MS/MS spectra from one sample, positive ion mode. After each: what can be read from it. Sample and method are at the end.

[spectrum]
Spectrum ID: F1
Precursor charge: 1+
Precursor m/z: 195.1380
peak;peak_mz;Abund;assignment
1;137.096;100;
2;121.101;63;
3;195.138;34;C12H19O2+ (precursor)
4;135.081;32;C9H11O+
5;177.128;31;C12H17O+
6;119.086;26;C9H11+
7;135.117;22;C10H15+
8;149.133;22;C11H17+
9;107.086;21;C8H11+
10;111.081;19;C7H11O+
11;159.117;16;C12H15+
12;93.070;16;C7H9+
13;153.091;15;C9H13O2+
14;109.101;14;C8H13+
Result: Ion formula C12H19O2+; adduct and structure open. Estimated probability 1.00. Eluted at 6.7 min.

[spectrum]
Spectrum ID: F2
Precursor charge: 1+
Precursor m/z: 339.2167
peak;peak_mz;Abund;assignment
1;123.080;100;
2;121.101;17;
3;183.102;17;C10H15O3+
4;281.175;6;C16H25O4+
5;95.086;5;C7H11+
Result: Ion formula C19H31O5+; adduct and structure open. Estimated probability 1.00. Eluted at 6.6 min.

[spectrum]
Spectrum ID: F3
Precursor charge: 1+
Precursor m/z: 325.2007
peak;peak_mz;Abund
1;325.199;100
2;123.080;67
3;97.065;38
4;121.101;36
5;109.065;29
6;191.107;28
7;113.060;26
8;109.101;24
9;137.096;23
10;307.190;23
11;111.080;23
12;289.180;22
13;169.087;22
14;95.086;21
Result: No confident match or formula. Eluted at 6.5 min.

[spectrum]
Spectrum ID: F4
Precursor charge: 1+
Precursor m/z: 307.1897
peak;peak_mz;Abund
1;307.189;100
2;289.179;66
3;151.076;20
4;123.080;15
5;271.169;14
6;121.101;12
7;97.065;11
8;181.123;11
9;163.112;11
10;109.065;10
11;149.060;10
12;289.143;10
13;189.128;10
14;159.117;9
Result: No confident match or formula. Eluted at 6.4 min.

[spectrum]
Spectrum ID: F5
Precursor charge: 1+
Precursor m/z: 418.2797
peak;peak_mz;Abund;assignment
1;123.080;100;
2;97.065;81;C6H9O+
3;99.044;66;C5H7O2+
4;95.086;55;C7H11+
5;137.096;43;
6;121.101;39;
7;139.075;38;C8H11O2+
8;115.075;35;C6H11O2+
9;111.081;34;C7H11O+
10;101.060;34;C5H9O2+
11;109.101;33;C8H13+
12;183.102;28;C10H15O3+
13;113.060;24;C6H9O2+
14;355.212;23;C19H31O6+
Result: Ion formula C21H40NO7+; adduct and structure open. Estimated probability 0.94. Eluted at 6.5 min.

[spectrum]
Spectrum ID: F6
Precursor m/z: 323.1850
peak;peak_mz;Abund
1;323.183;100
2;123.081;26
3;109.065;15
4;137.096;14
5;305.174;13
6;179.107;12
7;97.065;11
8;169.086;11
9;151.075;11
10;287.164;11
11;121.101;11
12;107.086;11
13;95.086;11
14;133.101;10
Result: Unassigned. Eluted at 6.5 min.

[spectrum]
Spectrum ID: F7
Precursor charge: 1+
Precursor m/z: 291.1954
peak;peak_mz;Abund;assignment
1;109.065;100;C7H9O+
2;81.070;94;C6H9+
3;151.076;81;C9H11O2+
4;147.044;66;C9H7O2+
5;291.196;64;C18H27O3+ (precursor)
6;109.101;60;C8H13+
7;123.080;52;
8;273.185;49;C18H25O2+
9;121.065;47;C8H9O+
10;111.080;47;C7H11O+
11;207.138;38;C13H19O2+
12;95.086;34;C7H11+
13;93.070;30;C7H9+
14;189.127;30;C13H17O+
Result: Ion formula C18H27O3+; adduct and structure open. Estimated probability 0.99. Eluted at 6.4 min.

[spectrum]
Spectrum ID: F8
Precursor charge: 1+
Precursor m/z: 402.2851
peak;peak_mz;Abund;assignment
1;123.080;100;
2;97.065;72;C6H9O+
3;111.081;68;C7H11O+
4;113.060;55;C6H9O2+
5;153.091;42;C9H13O2+
6;139.075;38;C8H11O2+
7;121.101;34;
8;99.044;34;C5H7O2+
9;95.086;33;C7H11+
10;125.096;32;C8H13O+
11;109.101;30;C8H13+
12;107.086;30;C8H11+
13;101.060;27;C5H9O2+
14;137.096;27;
Result: C21H40NO6+; most likely C21H36O6 as [M+NH4]+. No structure assigned. Estimated probability 0.93. Eluted at 6.5 min.

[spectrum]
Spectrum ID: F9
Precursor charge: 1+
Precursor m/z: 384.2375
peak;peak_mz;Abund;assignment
1;123.081;100;
2;97.065;56;C6H9O+
3;139.075;48;C8H11O2+
4;107.086;42;C8H11+
5;121.101;40;
6;137.096;39;
7;109.101;38;C8H13+
8;109.065;35;C7H9O+
9;111.080;35;C7H11O+
10;95.086;33;C7H11+
11;179.107;31;C11H15O2+
12;113.060;28;C6H9O2+
13;119.085;28;C9H11+
14;93.070;28;C7H9+
Result: C20H34NO6+; most likely C20H30O6 as [M+NH4]+. No structure assigned. Estimated probability 0.90. Eluted at 6.6 min.

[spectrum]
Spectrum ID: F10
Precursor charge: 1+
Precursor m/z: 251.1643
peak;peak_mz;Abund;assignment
1;123.081;100;
2;251.164;46;C15H23O3+ (precursor)
3;233.154;33;C15H21O2+
4;191.143;31;C13H19O+
5;147.117;29;C11H15+
6;145.101;27;C11H13+
7;159.117;27;C12H15+
8;119.086;27;C9H11+
9;121.101;27;
10;175.112;24;C12H15O+
11;133.101;24;
12;187.148;23;C14H19+
13;107.086;22;C8H11+
14;173.133;22;C13H17+
Result: Ion formula C15H23O3+; adduct and structure open. Estimated probability 1.00. Eluted at 6.4 min.

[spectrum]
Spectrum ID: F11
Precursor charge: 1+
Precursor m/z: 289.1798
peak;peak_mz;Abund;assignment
1;109.065;100;C7H9O+
2;289.180;65;C18H25O3+ (precursor)
3;233.118;47;C14H17O3+
4;271.169;35;C18H23O2+
5;119.086;30;C9H11+
6;109.101;30;C8H13+
7;137.060;27;C8H9O2+
8;137.096;26;
9;143.087;21;
10;173.096;21;C12H13O+
11;151.076;20;C9H11O2+
12;215.107;17;C14H15O2+
13;229.159;15;C16H21O+
14;133.102;15;
Result: Ion formula C18H25O3+; adduct and structure open. Estimated probability 1.00. Eluted at 6.7 min.

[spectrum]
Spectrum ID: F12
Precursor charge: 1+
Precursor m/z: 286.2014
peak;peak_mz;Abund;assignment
1;191.107;100;C12H15O2+
2;123.080;92;
3;113.060;72;C6H9O2+
4;251.164;61;C15H23O3+
5;233.154;54;C15H21O2+
6;131.086;53;C10H11+
7;159.081;49;
8;219.102;47;
9;286.203;39;C15H28NO4+ (precursor)
10;97.065;38;C6H9O+
11;251.128;36;
12;158.118;35;C8H16NO2+
13;147.117;31;C11H15+
14;123.117;30;C9H15+
Result: Ion formula C15H28NO4+; adduct and structure open. Estimated probability 1.00. Eluted at 6.3 min.

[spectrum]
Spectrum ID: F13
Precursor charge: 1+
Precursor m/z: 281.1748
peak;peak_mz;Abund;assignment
1;123.081;100;
2;121.101;80;
3;263.128;72;
4;151.076;25;C9H11O2+
5;249.149;24;C15H21O3+
6;163.112;19;C11H15O+
7;193.086;19;C11H13O3+
8;213.127;18;C15H17O+
9;183.102;17;C10H15O3+
10;119.086;16;C9H11+
11;159.117;14;C12H15+
12;175.076;13;
13;187.112;11;C13H15O+
14;189.128;11;C13H17O+
Result: Ion formula C16H25O4+; adduct and structure open. Estimated probability 1.00. Eluted at 6.5 min.

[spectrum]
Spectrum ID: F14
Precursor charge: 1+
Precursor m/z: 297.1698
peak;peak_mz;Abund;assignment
1;123.081;100;
2;95.086;73;C7H11+
3;297.171;61;C16H25O5+ (precursor)
4;279.159;56;C16H23O4+
5;99.044;56;C5H7O2+
6;113.096;48;C7H13O+
7;109.101;47;C8H13+
8;97.065;37;C6H9O+
9;121.101;37;
10;137.096;34;
11;107.086;30;C8H11+
12;151.076;28;C9H11O2+
13;141.091;25;C8H13O2+
14;243.138;23;C16H19O2+
Result: Ion formula C16H25O5+; adduct and structure open. Estimated probability 0.99. Eluted at 6.3 min.

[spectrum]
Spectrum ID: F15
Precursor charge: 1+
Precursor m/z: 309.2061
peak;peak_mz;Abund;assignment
1;123.081;100;
2;121.101;39;
3;109.101;38;C8H13+
4;111.081;36;C7H11O+
5;113.060;21;C6H9O2+
6;97.065;19;C6H9O+
7;125.096;19;C8H13O+
8;251.126;18;
9;251.165;17;C15H23O3+
10;93.070;16;C7H9+
11;109.065;16;C7H9O+
12;163.112;16;C11H15O+
13;95.086;15;C7H11+
14;107.086;15;C8H11+
Result: Ion formula C18H29O4+; adduct and structure open. Estimated probability 0.98. Eluted at 6.4 min.

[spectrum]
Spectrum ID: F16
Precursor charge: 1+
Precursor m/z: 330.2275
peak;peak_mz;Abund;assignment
1;169.086;100;C9H13O3+
2;123.080;52;
3;109.065;45;C7H9O+
4;185.081;41;C9H13O4+
5;97.065;34;C6H9O+
6;113.060;32;C6H9O2+
7;277.180;31;C17H25O3+
8;111.081;28;C7H11O+
9;267.160;27;C15H23O4+
10;249.149;27;C15H21O3+
11;313.165;24;
12;109.101;23;C8H13+
13;121.101;22;
14;295.154;21;
Result: C17H32NO5+; most likely C17H28O5 as [M+NH4]+. No structure assigned. Estimated probability 0.95. Eluted at 6.4 min.

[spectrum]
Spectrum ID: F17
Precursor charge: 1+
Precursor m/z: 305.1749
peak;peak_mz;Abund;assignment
1;151.076;100;C9H11O2+
2;305.175;60;C18H25O4+ (precursor)
3;207.138;44;C13H19O2+
4;189.128;19;C13H17O+
5;205.122;17;C13H17O2+
6;123.081;14;
7;190.135;12;C13H18O+•
8;287.165;10;C18H23O3+
9;277.180;9;C17H25O3+
10;245.153;8;C16H21O2+
11;263.165;8;C16H23O3+
12;175.112;7;C12H15O+
13;227.143;7;C16H19O+
14;193.086;7;C11H13O3+
Result: Ion formula C18H25O4+; adduct and structure open. Estimated probability 0.99. Eluted at 6.6 min.

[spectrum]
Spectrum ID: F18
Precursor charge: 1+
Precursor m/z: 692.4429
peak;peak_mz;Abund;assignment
1;89.060;100;C4H9O2+
2;133.086;61;
3;87.044;32;C4H7O2+
4;155.107;18;C9H15O2+
5;177.112;11;C8H17O4+
6;131.070;11;C6H11O3+
7;657.404;5;
8;99.044;5;C5H7O2+
9;103.039;4;C4H7O3+
Result: C31H66NO15+; most likely C31H62O15 as [M+NH4]+. No structure assigned. Estimated probability 0.96. Eluted at 6.5 min.
Candidates for C31H62O15 [M+NH4]+, with the chance of each: 0.26 C=CCOCCOCCOCCOCCOCCOCCOCCOCCOCCOCCOCCOCCOCCOCCO | 0.20 CC(C)(C)OC(=O)CCOCCOCCOCCOCCOCCOCCOCCOCCOCCOCCOCCOCCO | 0.05 COC(=O)CCOCCOCCOCCOCCOCCOCCOCCOCCOCCOCCOCCOCCOC(C)C | 0.49 not listed

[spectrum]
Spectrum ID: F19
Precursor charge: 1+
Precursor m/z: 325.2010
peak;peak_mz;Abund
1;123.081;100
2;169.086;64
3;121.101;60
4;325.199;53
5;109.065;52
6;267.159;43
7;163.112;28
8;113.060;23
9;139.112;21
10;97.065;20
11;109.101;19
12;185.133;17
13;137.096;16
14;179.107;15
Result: No confident match or formula. Eluted at 6.6 min.

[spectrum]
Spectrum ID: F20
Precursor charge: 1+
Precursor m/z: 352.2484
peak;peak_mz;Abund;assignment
1;109.101;100;C8H13+
2;289.180;15;C18H25O3+
3;109.065;14;C7H9O+
4;151.076;8;C9H11O2+
5;233.118;7;
6;123.080;7;
7;95.086;6;C7H11+
8;137.060;6;C8H9O2+
9;271.169;6;C18H23O2+
10;93.070;5;C7H9+
11;81.070;5;C6H9+
12;299.139;5;
13;121.065;5;C8H9O+
14;245.154;4;
Result: C20H34NO4+; most likely C20H30O4 as [M+NH4]+. No structure assigned. Class: Prenol lipids. Estimated probability 0.95. Eluted at 6.7 min.

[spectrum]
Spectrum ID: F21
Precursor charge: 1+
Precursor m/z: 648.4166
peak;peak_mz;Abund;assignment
1;89.060;100;C4H9O2+
2;133.086;67;
3;87.044;29;C4H7O2+
4;155.107;24;C9H15O2+
5;177.112;13;C8H17O4+
6;131.071;11;C6H11O3+
7;613.380;10;C29H57O13+
8;99.044;6;C5H7O2+
9;175.097;5;C8H15O4+
Result: C29H62NO14+; most likely C29H58O14 as [M+NH4]+. No structure assigned. Class: Organooxygen compounds. Estimated probability 0.94. Eluted at 6.5 min.
Candidates for C29H58O14 [M+NH4]+, with the chance of each: 0.50 C=CCOCCOCCOCCOCCOCCOCCOCCOCCOCCOCCOCCOCCOCCO | 0.03 C=C(C)OCCOCCOCCOCCOCCOCCOCCOCCOCCOCCOCCOCCOCCO (in silico) | 0.47 not listed

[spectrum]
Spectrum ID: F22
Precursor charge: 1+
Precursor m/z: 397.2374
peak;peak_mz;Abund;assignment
1;397.238;100;C25H33O4+ (precursor)
2;171.117;16;C13H15+
3;151.076;13;C9H11O2+
4;123.081;12;
5;199.112;9;C14H15O+
6;145.101;9;C11H13+
7;119.086;9;C9H11+
8;159.081;8;C11H11O+
9;165.091;8;C10H13O2+
10;217.122;8;C14H17O2+
11;131.086;7;C10H11+
12;81.070;6;C6H9+
13;143.086;6;C11H11+
14;107.086;6;C8H11+
Result: Ion formula C25H33O4+; adduct and structure open. Class: Prenol lipids. Estimated probability 1.00. Eluted at 6.7 min.

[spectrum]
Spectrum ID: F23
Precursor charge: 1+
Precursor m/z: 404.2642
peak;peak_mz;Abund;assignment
1;123.081;100;
2;97.065;94;C6H9O+
3;139.076;67;C8H11O2+
4;99.044;65;C5H7O2+
5;137.096;50;
6;109.101;48;C8H13+
7;111.081;44;C7H11O+
8;121.101;43;
9;169.086;42;C9H13O3+
10;115.075;40;C6H11O2+
11;113.060;39;C6H9O2+
12;109.065;36;C7H9O+
13;95.086;35;C7H11+
14;101.060;35;C5H9O2+
Result: C20H38NO7+; most likely C20H34O7 as [M+NH4]+. No structure assigned. Estimated probability 0.92. Eluted at 6.5 min.

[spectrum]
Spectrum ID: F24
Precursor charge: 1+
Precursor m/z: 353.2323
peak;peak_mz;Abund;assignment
1;123.081;100;
2;221.154;91;C14H21O2+
3;207.138;90;C13H19O2+
4;151.076;88;C9H11O2+
5;353.231;82;C20H33O5+ (precursor)
6;335.221;61;C20H31O4+
7;165.091;42;C10H13O2+
8;189.128;35;C13H17O+
9;121.101;27;
10;203.143;25;C14H19O+
11;139.075;23;C8H11O2+
12;137.096;23;
13;109.101;18;C8H13+
14;95.086;18;C7H11+
Result: Ion formula C20H33O5+; adduct and structure open. Estimated probability 0.99. Eluted at 6.5 min.

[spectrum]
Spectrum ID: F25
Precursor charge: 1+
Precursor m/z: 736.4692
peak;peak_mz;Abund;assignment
1;89.060;100;C4H9O2+
2;133.086;59;
3;87.044;33;C4H7O2+
4;155.107;20;C9H15O2+
5;177.112;11;C8H17O4+
6;131.071;8;C6H11O3+
7;701.431;5;C33H65O15+
8;175.097;4;C8H15O4+
Result: C33H70NO16+; most likely C33H66O16 as [M+NH4]+. No structure assigned. Estimated probability 0.98. Eluted at 6.6 min.
Candidates for C33H66O16 [M+NH4]+, with the chance of each: 0.28 C=CCOCCOCCOCCOCCOCCOCCOCCOCCOCCOCCOCCOCCOCCOCCOCCO | 0.08 CC(C)(C)OC(=O)CCOCCOCCOCCOCCOCCOCCOCCOCCOCCOCCOCCOCCOCCO | 0.04 OCCOCCOCCOCCOCCOCCOCCOCCOCCOCCOCCOCCOCCOCCOC1CCCCO1 (in silico) | 0.60 not listed

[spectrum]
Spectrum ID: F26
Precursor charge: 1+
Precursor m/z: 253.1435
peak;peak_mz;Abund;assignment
1;253.143;100;C14H21O4+ (precursor)
2;235.133;46;C14H19O3+
3;153.091;45;C9H13O2+
4;193.123;42;C12H17O2+
5;115.076;37;
6;123.081;36;
7;189.128;34;C13H17O+
8;113.060;29;C6H9O2+
9;149.096;28;C10H13O+
10;217.123;28;C14H17O2+
11;151.112;28;C10H15O+
12;175.112;28;C12H15O+
13;109.101;24;C8H13+
14;107.086;24;C8H11+
Result: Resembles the [M+H-H2O]+ spectrum of artemisinin (CC1CCC2C(C)C(=O)OC3OC4(C)CCC1C32OO4, m/z 265.1434); the precursor differs by -C. Ion formula C14H21O4+. The link is tentative. Eluted at 6.3 min.

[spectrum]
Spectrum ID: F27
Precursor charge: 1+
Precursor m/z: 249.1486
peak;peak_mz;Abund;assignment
1;249.149;100;C15H21O3+ (precursor)
2;193.086;96;C11H13O3+
3;213.128;95;C15H17O+
4;231.138;60;C15H19O2+
5;195.117;33;C15H15+
6;175.076;31;C11H11O2+
7;133.065;30;C9H9O+
8;147.081;29;C10H11O+
9;119.086;28;C9H11+
10;189.128;28;C13H17O+
11;151.076;25;C9H11O2+
12;185.133;25;C14H17+
13;145.101;24;C11H13+
14;149.096;24;C10H13O+
Result: Ion formula C15H21O3+; adduct and structure open. Estimated probability 1.00. Eluted at 6.5 min.

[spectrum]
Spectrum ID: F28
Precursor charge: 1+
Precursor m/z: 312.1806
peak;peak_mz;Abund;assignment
1;180.138;100;C11H18NO+
2;198.149;47;C11H20NO2+
3;123.081;26;
4;169.086;20;C9H13O3+
5;204.158;15;
6;109.065;13;C7H9O+
7;277.144;13;C16H21O4+
8;109.101;11;C8H13+
9;126.060;11;
10;121.101;11;
11;99.044;10;C5H7O2+
12;295.154;9;C16H23O5+
13;249.150;8;
14;259.133;7;C16H19O3+
Result: Ion formula C16H26NO5+; adduct and structure open. Estimated probability 0.98. Eluted at 6.7 min.

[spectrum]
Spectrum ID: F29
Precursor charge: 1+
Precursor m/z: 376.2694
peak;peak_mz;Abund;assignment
1;97.065;100;C6H9O+
2;123.081;84;
3;101.060;67;C5H9O2+
4;141.091;65;C8H13O2+
5;99.044;57;C5H7O2+
6;95.086;47;C7H11+
7;121.101;34;
8;137.096;33;
9;115.075;33;C6H11O2+
10;157.086;26;C8H13O3+
11;109.065;26;C7H9O+
12;109.101;25;C8H13+
13;135.117;23;C10H15+
14;169.086;21;C9H13O3+
Result: C19H38NO6+; most likely C19H34O6 as [M+NH4]+. No structure assigned. Estimated probability 0.97. Eluted at 6.6 min.

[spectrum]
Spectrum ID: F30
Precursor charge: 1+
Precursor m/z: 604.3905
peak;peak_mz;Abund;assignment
1;89.060;100;C4H9O2+
2;133.086;62;
3;155.107;27;C9H15O2+
4;87.044;21;C4H7O2+
5;177.112;15;C8H17O4+
6;569.353;12;C27H53O12+
7;131.070;7;C6H11O3+
8;99.044;7;C5H7O2+
Result: C27H58NO13+; most likely C27H54O13 as [M+NH4]+. No structure assigned. Estimated probability 0.96. Eluted at 6.4 min.

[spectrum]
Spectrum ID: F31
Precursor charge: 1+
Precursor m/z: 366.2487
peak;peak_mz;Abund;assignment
1;97.065;100;C6H9O+
2;113.060;69;C6H9O2+
3;123.080;56;
4;95.086;48;C7H11+
5;101.060;44;C5H9O2+
6;131.070;33;C6H11O3+
7;331.155;33;
8;349.165;32;
9;121.101;32;
10;99.044;31;C5H7O2+
11;93.070;30;C7H9+
12;366.244;29;
13;303.161;27;
14;79.055;27;C6H7+
Result: C17H36NO7+; most likely C17H32O7 as [M+NH4]+. No structure assigned. Estimated probability 0.94. Eluted at 6.6 min.

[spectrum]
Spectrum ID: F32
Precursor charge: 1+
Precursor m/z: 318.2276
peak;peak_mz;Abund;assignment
1;123.080;100;
2;113.060;59;C6H9O2+
3;97.065;57;C6H9O+
4;111.081;51;C7H11O+
5;95.086;48;C7H11+
6;137.096;45;
7;121.101;40;
8;109.101;39;C8H13+
9;99.044;32;C5H7O2+
10;101.060;27;C5H9O2+
11;115.075;25;C6H11O2+
12;223.133;24;C13H19O3+
13;109.065;23;C7H9O+
14;181.123;22;
Result: C16H32NO5+; most likely C16H28O5 as [M+NH4]+. No structure assigned. Estimated probability 0.97. Eluted at 6.3 min.

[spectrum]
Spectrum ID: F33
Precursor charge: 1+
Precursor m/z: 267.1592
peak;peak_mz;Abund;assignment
1;123.081;100;
2;249.149;33;C15H21O3+
3;121.101;30;
4;169.086;30;
5;95.086;29;C7H11+
6;109.065;29;C7H9O+
7;209.117;27;C12H17O3+
8;109.101;26;C8H13+
9;125.096;25;C8H13O+
10;221.154;24;C14H21O2+
11;267.159;23;C15H23O4+ (precursor)
12;163.112;23;C11H15O+
13;151.075;22;C9H11O2+
14;107.086;21;C8H11+
Result: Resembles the [M+H-H2O]+ spectrum of artemisinin (CC1CCC2C(C)C(=O)OC3OC4(C)CCC1C32OO4, m/z 265.1434); the precursor differs by +H2. That gives C15H23O4+. Treat the relationship as a lead only. Eluted at 6.6 min.

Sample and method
Organism or sample type: Pseudo-nitzschia cuspidata
MS platform: Q Exactive
Study design: Cultures of the diatom Pseudo-nitzschia cuspidata treated with jasmonic acid were analysed by LC-MS on a Q Exactive, alongside domoic acid and related standards, blanks and QC runs.
Sample: treatment: jasmonic acid; method: Q Exactive
Title: 220420 PcuspJA EnvMetabOrbi
